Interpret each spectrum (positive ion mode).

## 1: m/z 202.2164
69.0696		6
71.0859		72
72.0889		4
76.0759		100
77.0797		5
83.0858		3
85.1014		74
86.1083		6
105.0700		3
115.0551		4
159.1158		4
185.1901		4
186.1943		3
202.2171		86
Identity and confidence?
Likely formula C12H27NO ([M+H]+, ion C12H28NO+). (p = 0.98). RT = 17.5 min.
Peak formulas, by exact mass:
m/z 69.0696 C5H9+ (C7H19NO lost)
m/z 71.0859 C5H11+ (C7H17NO lost)
m/z 76.0759 C3H10NO+ (C9H18 lost)
m/z 85.1014 C6H13+ (C6H15NO lost)
m/z 185.1901 C12H25O+ (NH3 lost)
m/z 202.2171 C12H28NO+ precursor

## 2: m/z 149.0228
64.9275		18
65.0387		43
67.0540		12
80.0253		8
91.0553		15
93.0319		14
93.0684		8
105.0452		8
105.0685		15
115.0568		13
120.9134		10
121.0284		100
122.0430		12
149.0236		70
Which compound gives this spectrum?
The ion is C8H5O3+. (p = 1.00). RT = 17.5 min.
Peak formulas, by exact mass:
m/z 65.0387 C5H5+ (C3O3 lost)
m/z 121.0284 C7H5O2+ (CO lost)
m/z 149.0236 C8H5O3+ precursor

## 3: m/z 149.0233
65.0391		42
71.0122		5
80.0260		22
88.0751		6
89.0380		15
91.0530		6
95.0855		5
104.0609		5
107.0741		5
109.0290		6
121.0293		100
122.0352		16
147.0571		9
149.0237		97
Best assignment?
The ion is C8H5O3+. (p = 0.99). RT = 17.5 min.
Peak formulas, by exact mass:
m/z 65.0391 C5H5+ (C3O3 lost)
m/z 80.0260 C5H4O+•
m/z 121.0293 C7H5O2+ (CO lost)
m/z 149.0237 C8H5O3+ precursor

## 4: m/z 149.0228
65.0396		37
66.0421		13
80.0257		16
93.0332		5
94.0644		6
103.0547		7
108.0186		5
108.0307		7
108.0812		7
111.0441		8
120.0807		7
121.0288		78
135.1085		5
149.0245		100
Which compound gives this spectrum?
The ion is C8H5O3+. (p = 1.00). RT = 17.5 min.
Peak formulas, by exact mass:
m/z 65.0396 C5H5+ (C3O3 lost)
m/z 80.0257 C5H4O+•
m/z 93.0332 C6H5O+ (C2O2 lost)
m/z 121.0288 C7H5O2+ (CO lost)
m/z 149.0245 C8H5O3+ precursor

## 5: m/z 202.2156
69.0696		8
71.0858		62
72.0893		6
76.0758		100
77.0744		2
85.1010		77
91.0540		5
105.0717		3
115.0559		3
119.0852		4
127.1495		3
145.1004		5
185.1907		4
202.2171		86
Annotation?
Likely formula C12H27NO ([M+H]+, ion C12H28NO+). (p = 0.98). RT = 17.7 min.
Peak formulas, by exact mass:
m/z 69.0696 C5H9+ (C7H19NO lost)
m/z 71.0858 C5H11+ (C7H17NO lost)
m/z 76.0758 C3H10NO+ (C9H18 lost)
m/z 85.1010 C6H13+ (C6H15NO lost)
m/z 185.1907 C12H25O+ (NH3 lost)
m/z 202.2171 C12H28NO+ precursor

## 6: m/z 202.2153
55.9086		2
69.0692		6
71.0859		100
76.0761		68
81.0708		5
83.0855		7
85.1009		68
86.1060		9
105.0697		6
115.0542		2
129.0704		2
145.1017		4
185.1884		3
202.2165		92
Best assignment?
Likely formula C12H27NO ([M+H]+, ion C12H28NO+). (p = 0.97). RT = 17.7 min.
Peak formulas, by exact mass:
m/z 69.0692 C5H9+ (C7H19NO lost)
m/z 71.0859 C5H11+ (C7H17NO lost)
m/z 76.0761 C3H10NO+ (C9H18 lost)
m/z 81.0708 C6H9+ (C6H19NO lost)
m/z 83.0855 C6H11+ (C6H17NO lost)
m/z 85.1009 C6H13+ (C6H15NO lost)
m/z 202.2165 C12H28NO+ precursor

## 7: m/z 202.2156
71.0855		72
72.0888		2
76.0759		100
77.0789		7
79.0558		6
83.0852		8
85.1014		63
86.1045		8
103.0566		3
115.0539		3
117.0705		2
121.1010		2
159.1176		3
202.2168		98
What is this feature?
Likely formula C12H27NO ([M+H]+, ion C12H28NO+). (p = 0.98). RT = 17.8 min.
Peak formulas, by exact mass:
m/z 71.0855 C5H11+ (C7H17NO lost)
m/z 76.0759 C3H10NO+ (C9H18 lost)
m/z 83.0852 C6H11+ (C6H17NO lost)
m/z 85.1014 C6H13+ (C6H15NO lost)
m/z 202.2168 C12H28NO+ precursor

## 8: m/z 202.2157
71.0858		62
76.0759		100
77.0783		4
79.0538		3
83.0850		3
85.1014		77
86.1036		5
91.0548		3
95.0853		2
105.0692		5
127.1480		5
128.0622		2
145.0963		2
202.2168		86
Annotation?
Likely formula C12H27NO ([M+H]+, ion C12H28NO+). (p = 0.98). RT = 17.8 min.
Peak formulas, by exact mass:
m/z 71.0858 C5H11+ (C7H17NO lost)
m/z 76.0759 C3H10NO+ (C9H18 lost)
m/z 85.1014 C6H13+ (C6H15NO lost)
m/z 127.1480 C9H19+ (C3H9NO lost)
m/z 202.2168 C12H28NO+ precursor

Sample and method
Organism or sample type: Penicillium chrysogenum
Instrument: impact II
Preparation in this study: Fungal extracts analyzed on a Bruker Impact II QTOF mass spectrometer.
Material: fungal extract
Study: Set of Amazonian fungal strains part 3
